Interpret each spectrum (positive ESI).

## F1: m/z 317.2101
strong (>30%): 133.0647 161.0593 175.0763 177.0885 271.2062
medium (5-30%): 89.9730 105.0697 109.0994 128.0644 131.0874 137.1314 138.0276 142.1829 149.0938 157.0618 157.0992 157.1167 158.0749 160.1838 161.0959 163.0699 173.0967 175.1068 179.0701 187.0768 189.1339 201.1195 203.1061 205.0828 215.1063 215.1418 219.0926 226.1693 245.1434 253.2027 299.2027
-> C20H29O3+; most likely C20H28O3 as [M+H]+. No structure assigned. Confidence 0.97. Elutes at 5.7 min.
Peak assignments: 215.1418 C15H19O+ | 203.1061 C13H15O2+ | 161.0959 C11H13O+ | 161.0593 C10H9O2+ | 157.0992 C12H13+ | 137.1314 C10H17+ | 133.0647 C9H9O+ | 105.0697 C8H9+

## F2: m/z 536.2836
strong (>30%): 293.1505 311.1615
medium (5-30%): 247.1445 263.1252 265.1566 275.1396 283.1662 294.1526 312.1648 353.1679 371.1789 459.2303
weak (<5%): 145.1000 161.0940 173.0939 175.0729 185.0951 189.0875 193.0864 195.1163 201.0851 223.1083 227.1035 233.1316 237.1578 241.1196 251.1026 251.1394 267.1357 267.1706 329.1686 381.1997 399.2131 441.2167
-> C28H42NO9+; most likely C28H38O9 as [M+NH4]+. No structure assigned. Confidence 0.94. Elutes at 5.2 min.
Peak assignments: 399.2131 C24H31O5+ | 311.1615 C20H23O3+ | 293.1505 C20H21O2+ | 283.1662 C19H23O2+ | 265.1566 C19H21O+ | 263.1252 C15H19O4+

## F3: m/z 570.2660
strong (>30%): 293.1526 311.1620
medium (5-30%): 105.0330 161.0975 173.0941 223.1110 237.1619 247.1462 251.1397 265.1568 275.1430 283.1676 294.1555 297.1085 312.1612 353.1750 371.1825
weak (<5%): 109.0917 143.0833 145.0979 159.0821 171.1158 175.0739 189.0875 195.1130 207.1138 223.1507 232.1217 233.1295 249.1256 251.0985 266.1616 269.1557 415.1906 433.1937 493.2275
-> C31H40NO9+; most likely C31H36O9 as [M+NH4]+. No structure assigned. Confidence 0.94. Elutes at 5.8 min.
Peak assignments: 371.1825 C22H27O5+ | 311.1620 C20H23O3+ | 293.1526 C20H21O2+ | 283.1676 C19H23O2+ | 265.1568 C19H21O+ | 247.1462 C19H19+ | 237.1619 C18H21+ | 223.1110 C16H15O+ | 173.0941 C12H13O+ | 105.0330 C7H5O+

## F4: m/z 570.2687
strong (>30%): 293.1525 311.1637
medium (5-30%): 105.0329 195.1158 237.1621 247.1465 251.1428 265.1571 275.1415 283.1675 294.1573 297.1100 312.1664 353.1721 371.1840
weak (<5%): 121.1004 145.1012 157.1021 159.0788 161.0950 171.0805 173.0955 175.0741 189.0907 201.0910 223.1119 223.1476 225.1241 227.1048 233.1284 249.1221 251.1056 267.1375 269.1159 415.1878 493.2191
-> Ion formula C31H40NO9+; adduct and structure open. Confidence 0.97. Elutes at 5.8 min.
Peak assignments: 493.2191 C29H33O7+ (C2H7NO2 lost) | 371.1840 C22H27O5+ | 353.1721 C22H25O4+ | 311.1637 C23H21N+• | 297.1100 C18H17O4+ | 293.1525 C20H21O2+ | 283.1675 C19H23O2+ | 275.1415 C20H19O+ | 265.1571 C19H21O+ | 251.1056 C17H15O2+ | 247.1465 C19H19+ | 237.1621 C18H21+ | 195.1158 C15H15+ | 189.0907 C12H13O2+ | 175.0741 C11H11O2+ | 161.0950 C11H13O+ | 105.0329 C7H5O+

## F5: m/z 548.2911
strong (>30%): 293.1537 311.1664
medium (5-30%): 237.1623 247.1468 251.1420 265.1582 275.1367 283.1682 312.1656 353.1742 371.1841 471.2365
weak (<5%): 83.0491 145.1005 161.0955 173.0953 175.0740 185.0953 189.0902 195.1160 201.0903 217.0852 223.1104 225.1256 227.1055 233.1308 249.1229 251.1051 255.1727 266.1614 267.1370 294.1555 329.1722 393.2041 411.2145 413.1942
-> No confident match or formula. Elutes at 5.8 min.

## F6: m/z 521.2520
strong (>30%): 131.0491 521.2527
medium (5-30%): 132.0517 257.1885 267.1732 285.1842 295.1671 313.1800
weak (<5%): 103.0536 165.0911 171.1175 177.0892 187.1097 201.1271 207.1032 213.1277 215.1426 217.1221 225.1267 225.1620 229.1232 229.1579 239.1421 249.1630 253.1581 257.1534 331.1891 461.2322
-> Ion formula C31H37O7+; adduct and structure open. Likely class: Prenol lipids. Confidence 0.98. Elutes at 5.4 min.
Peak assignments: 521.2527 C31H37O7+ (precursor) | 295.1671 C20H23O2+ | 285.1842 C19H25O2+ | 267.1732 C19H23O+ | 257.1885 C18H25O+ | 225.1620 C17H21+ | 131.0491 C9H7O+ | 103.0536 C8H7+

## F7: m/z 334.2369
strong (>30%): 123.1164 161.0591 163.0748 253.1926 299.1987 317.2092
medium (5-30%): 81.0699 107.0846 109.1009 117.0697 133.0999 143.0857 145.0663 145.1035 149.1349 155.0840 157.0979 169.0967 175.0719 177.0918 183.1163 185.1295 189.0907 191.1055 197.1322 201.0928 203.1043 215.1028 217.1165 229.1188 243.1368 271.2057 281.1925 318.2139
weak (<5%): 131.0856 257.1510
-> C20H32NO3+; most likely C20H28O3 as [M+NH4]+. No structure assigned. Confidence 0.99. Elutes at 5.2 min.
Peak assignments: 317.2092 C20H29O3+ (NH3 lost) | 299.1987 C20H27O2+ (H2O + NH3 lost) | 257.1510 C17H21O2+ (C3H11NO lost) | 253.1926 C19H25+ (CH7NO3 lost) | 203.1043 C13H15O2+ | 191.1055 C12H15O2+ | 189.0907 C12H13O2+ | 183.1163 C14H15+ | 163.0748 C10H11O2+ | 161.0591 C10H9O2+ | 155.0840 C12H11+ | 133.0999 C10H13+ | 131.0856 C10H11+ | 123.1164 C9H15+ | 117.0697 C9H9+ | 109.1009 C8H13+ | 107.0846 C8H11+ | 81.0699 C6H9+

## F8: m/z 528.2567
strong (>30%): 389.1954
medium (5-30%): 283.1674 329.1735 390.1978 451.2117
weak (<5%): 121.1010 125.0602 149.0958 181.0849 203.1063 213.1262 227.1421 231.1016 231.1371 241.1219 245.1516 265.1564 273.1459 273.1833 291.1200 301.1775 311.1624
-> Ion formula C29H38NO8+; adduct and structure open. Confidence 1.00. Elutes at 5.7 min.
Peak assignments: 389.1954 C25H27NO3+• | 329.1735 C20H25O4+ | 311.1624 C20H23O3+ | 301.1775 C19H25O3+ | 291.1200 C16H19O5+ | 283.1674 C19H23O2+

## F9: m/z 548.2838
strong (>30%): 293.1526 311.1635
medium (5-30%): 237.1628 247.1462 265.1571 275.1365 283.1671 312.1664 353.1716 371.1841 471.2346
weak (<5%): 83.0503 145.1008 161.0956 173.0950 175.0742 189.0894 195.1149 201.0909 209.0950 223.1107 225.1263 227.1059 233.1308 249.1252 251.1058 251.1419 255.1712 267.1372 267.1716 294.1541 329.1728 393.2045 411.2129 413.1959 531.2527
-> C29H42NO9+; most likely C29H38O9 as [M+NH4]+. No structure assigned. Likely class: Prenol lipids. Confidence 0.92. Elutes at 5.5 min.
Peak assignments: 471.2346 C27H35O7+ (C2H7NO2 lost) | 371.1841 C22H27O5+ | 353.1716 C22H25O4+ | 311.1635 C20H23O3+ | 293.1526 C20H21O2+ | 283.1671 C19H23O2+ | 265.1571 C19H21O+ | 251.1419 C18H19O+ | 247.1462 C19H19+ | 237.1628 C18H21+ | 223.1107 C16H15O+

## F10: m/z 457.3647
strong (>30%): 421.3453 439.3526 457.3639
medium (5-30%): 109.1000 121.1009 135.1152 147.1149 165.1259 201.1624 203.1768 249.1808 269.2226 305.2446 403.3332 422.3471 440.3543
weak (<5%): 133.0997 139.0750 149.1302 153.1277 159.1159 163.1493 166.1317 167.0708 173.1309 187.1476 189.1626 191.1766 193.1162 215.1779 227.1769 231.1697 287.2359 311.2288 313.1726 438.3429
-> Ion formula C30H49O3+; adduct and structure open. Confidence 1.00. Elutes at 5.4 min.
Peak assignments: 457.3639 C30H49O3+ (precursor) | 439.3526 C30H47O2+ (H2O lost) | 421.3453 C30H45O+ (2 H2O lost) | 403.3332 C30H43+ (3 H2O lost) | 305.2446 C20H33O2+ | 287.2359 C20H31O+ | 227.1769 C17H23+ | 215.1779 C16H23+ | 201.1624 C15H21+ | 189.1626 C14H21+ | 187.1476 C14H19+ | 173.1309 C13H17+ | 165.1259 C11H17O+ | 159.1159 C12H15+ | 147.1149 C11H15+ | 139.0750 C8H11O2+ | 135.1152 C10H15+ | 133.0997 C10H13+ | 109.1000 C8H13+

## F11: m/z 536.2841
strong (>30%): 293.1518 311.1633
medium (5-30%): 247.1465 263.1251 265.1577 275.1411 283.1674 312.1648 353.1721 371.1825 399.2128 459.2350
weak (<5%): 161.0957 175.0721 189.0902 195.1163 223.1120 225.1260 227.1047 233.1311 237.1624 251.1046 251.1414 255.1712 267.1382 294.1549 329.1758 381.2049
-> C28H42NO9+; most likely C28H38O9 as [M+NH4]+. No structure assigned. Confidence 0.94. Elutes at 5.4 min.
Peak assignments: 459.2350 C26H35O7+ (C2H7NO2 lost) | 399.2128 C24H31O5+ | 371.1825 C22H27O5+ | 311.1633 C20H23O3+ | 293.1518 C20H21O2+ | 283.1674 C19H23O2+ | 275.1411 C20H19O+ | 265.1577 C19H21O+ | 263.1251 C15H19O4+ | 247.1465 C19H19+

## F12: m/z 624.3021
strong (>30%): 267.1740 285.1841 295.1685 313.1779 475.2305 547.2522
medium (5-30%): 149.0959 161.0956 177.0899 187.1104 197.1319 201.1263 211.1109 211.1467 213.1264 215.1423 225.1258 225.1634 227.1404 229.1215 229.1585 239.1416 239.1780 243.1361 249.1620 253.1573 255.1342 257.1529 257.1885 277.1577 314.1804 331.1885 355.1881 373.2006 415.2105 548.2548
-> C31H46NO12+; most likely C31H42O12 as [M+NH4]+. No structure assigned. Likely class: Prenol lipids. Confidence 0.91. Elutes at 5.4 min.
Peak assignments: 547.2522 C29H39O10+ (C2H7NO2 lost) | 475.2305 C26H35O8+ | 415.2105 C24H31O6+ | 355.1881 C22H27O4+ | 331.1885 C20H27O4+ | 313.1779 C20H25O3+ | 295.1685 C20H23O2+ | 285.1841 C19H25O2+ | 277.1577 C20H21O+ | 257.1885 C18H25O+ | 257.1529 C17H21O2+ | 253.1573 C18H21O+ | 249.1620 C19H21+ | 243.1361 C16H19O2+ | 239.1780 C18H23+ | 239.1416 C17H19O+ | 229.1215 C15H17O2+ | 227.1404 C16H19O+ | 225.1634 C17H21+ | 225.1258 C16H17O+ | 215.1423 C15H19O+ | 213.1264 C15H17O+ | 211.1467 C16H19+ | 211.1109 C15H15O+ | 201.1263 C14H17O+ | 197.1319 C15H17+ | 187.1104 C13H15O+ | 177.0899 C11H13O2+ | 161.0956 C11H13O+ | 149.0959 C10H13O+

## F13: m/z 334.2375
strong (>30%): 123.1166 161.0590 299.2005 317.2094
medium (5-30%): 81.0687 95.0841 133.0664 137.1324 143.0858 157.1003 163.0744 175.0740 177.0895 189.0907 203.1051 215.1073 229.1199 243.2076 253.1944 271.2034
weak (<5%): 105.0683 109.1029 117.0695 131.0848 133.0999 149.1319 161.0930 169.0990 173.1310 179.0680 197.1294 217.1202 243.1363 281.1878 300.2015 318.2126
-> C20H32NO3+; most likely C20H28O3 as [M+NH4]+. No structure assigned. Confidence 0.99. Elutes at 5.3 min.
Peak assignments: 317.2094 C20H29O3+ (NH3 lost) | 271.2034 C19H27O+ (CH5NO2 lost) | 253.1944 C19H25+ (CH7NO3 lost) | 217.1202 C14H17O2+ | 203.1051 C13H15O2+ | 189.0907 C12H13O2+ | 177.0895 C11H13O2+ | 175.0740 C11H11O2+ | 163.0744 C10H11O2+ | 161.0590 C10H9O2+ | 157.1003 C12H13+ | 137.1324 C10H17+ | 123.1166 C9H15+ | 95.0841 C7H11+ | 81.0687 C6H9+

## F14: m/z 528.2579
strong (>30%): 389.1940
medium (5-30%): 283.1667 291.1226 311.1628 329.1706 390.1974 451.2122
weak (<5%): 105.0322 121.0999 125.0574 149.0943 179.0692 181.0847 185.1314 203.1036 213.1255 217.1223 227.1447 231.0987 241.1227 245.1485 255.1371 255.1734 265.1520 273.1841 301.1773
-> C29H38NO8+; most likely C29H34O8 as [M+NH4]+. No structure assigned. Confidence 0.98. Elutes at 5.5 min.
Peak assignments: 389.1940 C22H29O6+ | 311.1628 C20H23O3+ | 301.1773 C19H25O3+ | 283.1667 C19H23O2+ | 149.0943 C10H13O+

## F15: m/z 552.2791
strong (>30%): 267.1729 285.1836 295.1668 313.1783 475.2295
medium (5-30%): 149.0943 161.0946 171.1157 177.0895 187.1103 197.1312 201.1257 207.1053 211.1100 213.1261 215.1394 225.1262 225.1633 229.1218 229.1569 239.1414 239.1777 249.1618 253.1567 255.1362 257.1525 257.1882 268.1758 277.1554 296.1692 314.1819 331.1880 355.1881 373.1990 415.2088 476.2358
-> C28H42NO10+; most likely C28H38O10 as [M+NH4]+. No structure assigned. Confidence 0.98. Elutes at 5.4 min.
Ranked candidates for C28H38O10 [M+NH4]+: C=C1C(OC(C)=O)CC(=O)C(C)(C)C=CC(C)C(=O)C2(OC(C)=O)CC(C)C(OC(C)=O)C2C1OC(C)=O: 0.18 | CC(=O)OC1C(=O)C(C)=CC23OC2(CC(C)C3OC(C)=O)C(OC(C)=O)C(C)C(OC(C)=O)C2C1C2(C)C: 0.07 | CC(=O)OC1C(C)=CC23OC2(CC(C)C3=O)C(OC(C)=O)C(C)C(OC(C)=O)C2C(C1OC(C)=O)C2(C)C: 0.05 | CC(=O)OC1C(C)=CC23OC2(CC(C)C3OC(C)=O)C(=O)C(C)C(OC(C)=O)C2C(C1OC(C)=O)C2(C)C: 0.04 | something else: 0.66
Peak assignments: 475.2295 C26H35O8+ (C2H7NO2 lost) | 415.2088 C24H31O6+ | 373.1990 C22H29O5+ | 355.1881 C22H27O4+ | 331.1880 C20H27O4+ | 313.1783 C20H25O3+ | 295.1668 C20H23O2+ | 285.1836 C19H25O2+ | 267.1729 C19H23O+ | 257.1882 C18H25O+ | 257.1525 C17H21O2+ | 255.1362 C17H19O2+ | 253.1567 C18H21O+ | 249.1618 C19H21+ | 239.1777 C18H23+ | 239.1414 C17H19O+ | 229.1569 C16H21O+ | 229.1218 C15H17O2+ | 225.1633 C17H21+ | 225.1262 C16H17O+ | 213.1261 C15H17O+ | 211.1100 C15H15O+ | 201.1257 C14H17O+ | 197.1312 C15H17+ | 187.1103 C13H15O+ | 177.0895 C11H13O2+ | 171.1157 C13H15+ | 161.0946 C11H13O+ | 149.0943 C10H13O+

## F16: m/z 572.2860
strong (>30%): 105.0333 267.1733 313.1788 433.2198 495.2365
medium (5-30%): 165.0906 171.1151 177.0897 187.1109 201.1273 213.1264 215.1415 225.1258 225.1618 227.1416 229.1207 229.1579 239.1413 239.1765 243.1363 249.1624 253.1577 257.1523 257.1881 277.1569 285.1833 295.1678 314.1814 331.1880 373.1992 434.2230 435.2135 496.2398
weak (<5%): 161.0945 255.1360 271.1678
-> C31H42NO9+; most likely C31H38O9 as [M+NH4]+. No structure assigned. Confidence 0.99. Elutes at 6.3 min.
Peak assignments: 495.2365 C29H35O7+ (C2H7NO2 lost) | 435.2135 C27H31O5+ | 433.2198 C24H33O7+ | 373.1992 C22H29O5+ | 331.1880 C20H27O4+ | 313.1788 C20H25O3+ | 295.1678 C20H23O2+ | 285.1833 C19H25O2+ | 277.1569 C20H21O+ | 271.1678 C18H23O2+ | 267.1733 C19H23O+ | 257.1881 C18H25O+ | 257.1523 C17H21O2+ | 255.1360 C17H19O2+ | 253.1577 C18H21O+ | 249.1624 C19H21+ | 243.1363 C16H19O2+ | 239.1413 C17H19O+ | 229.1579 C16H21O+ | 229.1207 C15H17O2+ | 227.1416 C16H19O+ | 225.1618 C17H21+ | 225.1258 C16H17O+ | 215.1415 C15H19O+ | 213.1264 C15H17O+ | 187.1109 C13H15O+ | 177.0897 C11H13O2+ | 171.1151 C13H15+ | 165.0906 C10H13O2+ | 161.0945 C11H13O+ | 105.0333 C7H5O+

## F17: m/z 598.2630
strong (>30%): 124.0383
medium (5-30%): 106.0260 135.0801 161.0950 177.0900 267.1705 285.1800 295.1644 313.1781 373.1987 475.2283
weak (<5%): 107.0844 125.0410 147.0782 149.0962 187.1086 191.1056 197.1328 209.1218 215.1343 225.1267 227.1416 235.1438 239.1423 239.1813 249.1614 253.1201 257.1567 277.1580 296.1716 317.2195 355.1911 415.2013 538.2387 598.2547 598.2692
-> C32H40NO10+; most likely C32H39NO10 as [M+H]+. No structure assigned. Confidence 0.96. Elutes at 5.4 min.
Peak assignments: 598.2547 C32H40NO10+ (precursor) | 538.2387 C30H36NO8+ (C2H4O2 lost) | 475.2283 C26H35O8+ | 415.2013 C31H27O+ | 373.1987 C22H29O5+ | 313.1781 C20H25O3+ | 277.1580 C20H21O+ | 249.1614 C19H21+ | 239.1423 C17H19O+ | 227.1416 C16H19O+ | 225.1267 C16H17O+ | 177.0900 C11H13O2+ | 161.0950 C11H13O+ | 135.0801 C9H11O+ | 124.0383 C6H6NO2+

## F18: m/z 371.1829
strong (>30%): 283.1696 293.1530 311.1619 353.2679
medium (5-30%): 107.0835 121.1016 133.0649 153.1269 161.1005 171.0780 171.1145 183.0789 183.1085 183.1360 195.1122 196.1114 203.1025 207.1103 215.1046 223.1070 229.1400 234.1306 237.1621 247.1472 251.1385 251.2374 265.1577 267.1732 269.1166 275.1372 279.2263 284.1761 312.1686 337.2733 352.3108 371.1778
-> Ion formula C22H27O5+; adduct and structure open. Confidence 0.96. Elutes at 6.3 min.
Peak assignments: 312.1686 C20H24O3+• | 311.1619 C20H23O3+ (C2H4O2 lost) | 293.1530 C20H21O2+ (C2H6O3 lost) | 269.1166 C17H17O3+ | 267.1732 C19H23O+ | 265.1577 C19H21O+ | 247.1472 C19H19+ | 237.1621 C18H21+ | 215.1046 C14H15O2+ | 183.1360 C11H19O2+ | 183.0789 C13H11O+ | 153.1269 C10H17O+

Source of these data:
Source: Euphorbia abdelkuri
Instrument: maXis
Preparation in this study: Frozen whole plants ground, extracted with ethyl acetate then acetonitrile under sonication, redissolved at 10 mg/ml in methanol/acetonitrile 3:7 with ammonium formate; qTOF maXis II, ESI positive, reverse phase C18.
Material: whole plant, pooled specimens
Setting: botanical garden greenhouse
Extract: ethyl acetate then acetonitrile
Method: LC-MS/MS reverse phase C18, ESI positive, qTOF maXis II
Study: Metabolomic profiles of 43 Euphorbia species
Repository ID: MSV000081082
